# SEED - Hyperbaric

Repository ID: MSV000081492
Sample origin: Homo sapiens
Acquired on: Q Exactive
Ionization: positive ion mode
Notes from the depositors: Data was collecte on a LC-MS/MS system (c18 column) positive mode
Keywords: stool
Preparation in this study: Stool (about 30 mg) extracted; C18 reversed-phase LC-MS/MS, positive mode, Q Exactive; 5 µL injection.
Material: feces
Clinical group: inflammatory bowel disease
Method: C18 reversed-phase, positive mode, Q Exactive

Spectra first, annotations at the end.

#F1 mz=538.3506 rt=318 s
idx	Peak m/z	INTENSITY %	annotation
1	81.070	6	C6H9+
2	93.070	6	C7H9+
3	95.086	5	C7H11+
4	105.070	5	C8H9+
5	107.086	11	C8H11+
6	119.085	6	C9H11+
7	120.081	82	C8H10N+
8	121.102	11	C9H13+
9	133.101	6	C10H13+
10	135.117	4	C10H15+
11	136.076	22	C8H10NO+
12	145.101	6	C11H13+
13	147.117	11	C11H15+
14	159.117	13	C12H15+
15	161.133	6	C12H17+
16	165.055	14	C9H9O3+
17	166.086	100	C9H12NO2+
18	182.081	26	C9H12NO3+
19	183.117	5	C14H15+
20	199.149	6	C15H19+
21	201.164	11	C15H21+
22	209.133	23	C16H17+
23	211.148	5	C16H19+
24	213.164	13	C16H21+
25	215.180	5	C16H23+
26	223.147	6	C17H19+
27	225.164	11	C17H21+
28	227.143	13	C16H19O+
29	227.179	16	C17H23+
30	248.128	5	C14H18NO3+
31	319.242	36	C24H31+
32	320.247	5
33	337.252	69	C24H33O+
34	502.333	37	C33H44NO3+ loss of 2 H2O
35	503.335	5
36	520.340	10	C33H46NO4+ loss of H2O
#F2 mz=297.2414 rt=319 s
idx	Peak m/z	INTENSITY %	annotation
1	67.055	44	C5H7+
2	69.070	18	C5H9+
3	71.049	19	C4H7O+
4	79.055	9	C6H7+
5	81.070	85	C6H9+
6	83.086	18	C6H11+
7	85.065	12	C5H9O+
8	93.070	22	C7H9+
9	95.085	100	C7H11+
10	97.101	12	C7H13+
11	105.070	11	C8H9+
12	107.085	21	C8H11+
13	109.101	58	C8H13+
14	121.101	26	C9H13+
15	123.117	34	C9H15+
16	131.085	5	C10H11+
17	133.065	56	C9H9O+
18	133.101	16	C10H13+
19	135.117	19	C10H15+
20	137.132	13	C10H17+
21	145.102	5	C11H13+
22	147.117	18	C11H15+
23	149.131	8
24	159.117	5	C12H15+
25	161.132	17	C12H17+
26	165.127	6	C11H17O+
27	173.132	10
28	187.148	5
29	215.120	6
30	224.124	13
31	233.130	5
32	243.211	13	C18H27+ loss of 3 H2O
33	261.221	30	C18H29O+ loss of 2 H2O
34	279.232	77	C18H31O2+ loss of H2O
35	280.234	8
36	297.242	18	C18H33O3+ precursor
#F3 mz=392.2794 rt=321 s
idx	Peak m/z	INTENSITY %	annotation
1	57.070	8	C4H9+
2	60.081	17	C3H10N+
3	67.055	8	C5H7+
4	71.086	10	C5H11+
5	81.070	15	C6H9+
6	85.029	81	C4H5O2+
7	91.054	25	C7H7+
8	93.070	9	C7H9+
9	95.086	13	C7H11+
10	105.070	17	C8H9+
11	107.085	10	C8H11+
12	109.101	12	C8H13+
13	119.086	23	C9H11+
14	121.101	9	C9H13+
15	133.101	18	C10H13+
16	144.102	10	C7H14NO2+
17	145.101	46	C11H13+
18	146.105	8
19	147.117	16	C11H15+
20	149.023	67	C8H5O3+
21	149.132	16	C11H17+
22	159.117	12	C12H15+
23	161.132	10	C12H17+
24	189.164	23	C14H21+
25	199.148	11	C15H19+
26	201.164	10	C15H21+
27	213.164	12	C16H21+
28	309.257	78
29	310.260	41
30	337.252	24
31	338.255	14
32	355.263	55
33	356.266	38
34	373.274	21
35	374.277	16
36	392.279	100	C23H38NO4+ precursor
#F4 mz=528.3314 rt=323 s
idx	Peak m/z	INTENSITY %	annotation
1	81.070	24	C6H9+
2	93.070	20	C7H9+
3	95.086	25	C7H11+
4	105.070	17	C8H9+
5	107.086	31	C8H11+
6	109.101	16	C8H13+
7	119.086	25	C9H11+
8	121.101	33	C9H13+
9	133.101	28	C10H13+
10	135.117	35	C10H15+
11	136.039	21	C7H6NO2+
12	145.101	20	C11H13+
13	147.117	35	C11H15+
14	149.133	36	C11H17+
15	154.050	23	C7H8NO3+
16	159.117	25	C12H15+
17	161.133	43	C12H17+
18	163.112	22	C11H15O+
19	163.148	14	C12H19+
20	175.148	46	C13H19+
21	177.127	38	C12H17O+
22	185.133	13	C14H17+
23	187.148	12	C14H19+
24	189.127	12	C13H17O+
25	189.164	18	C14H21+
26	191.143	12	C13H19O+
27	201.164	42	C15H21+
28	211.148	13	C16H19+
29	215.179	31	C16H23+
30	218.081	21	C12H12NO3+
31	236.092	63	C12H14NO4+
32	316.154	13	C18H22NO4+
33	321.257	39	C24H33+
34	339.268	65	C24H35O+
35	492.311	100	C31H42NO4+ loss of 2 H2O
36	493.313	17
#F5 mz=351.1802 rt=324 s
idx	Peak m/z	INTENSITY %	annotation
1	90.977	5
2	93.070	4
3	95.085	4
4	97.101	3
5	109.101	5	C8H13+
6	149.096	3
7	151.075	6	C9H11O2+
8	169.086	3
9	177.054	3
10	181.086	5	C10H13O3+
11	191.071	3
12	197.081	100	C10H13O4+
13	198.084	4
14	203.070	4	C12H11O3+
15	205.086	3
16	209.081	4	C11H13O4+
17	213.090	3
18	221.080	4
19	231.101	3
20	235.096	23	C13H15O4+
21	241.122	4	C16H17O2+
22	245.117	4
23	255.138	4	C17H19O2+ loss of C2H8O4
24	283.132	4
25	301.143	3
26	315.159	10	C19H23O4+ loss of 2 H2O
27	333.169	18	C19H25O5+ loss of H2O

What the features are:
F1 (538.3506): Composition C33H48NO5+; not identified further. Likely class: Steroids and steroid derivatives.
F2 (297.2414): Composition C18H33O3+; not identified further. (p = 1.00)
F3 (392.2794): Composition C23H38NO4+; not identified further.
F4 (528.3314): Composition C31H46NO6+; not identified further. (p = 0.92)
F5 (351.1802): Ion C19H27O6+, likely [M+H]+ of C19H26O6; structure open.
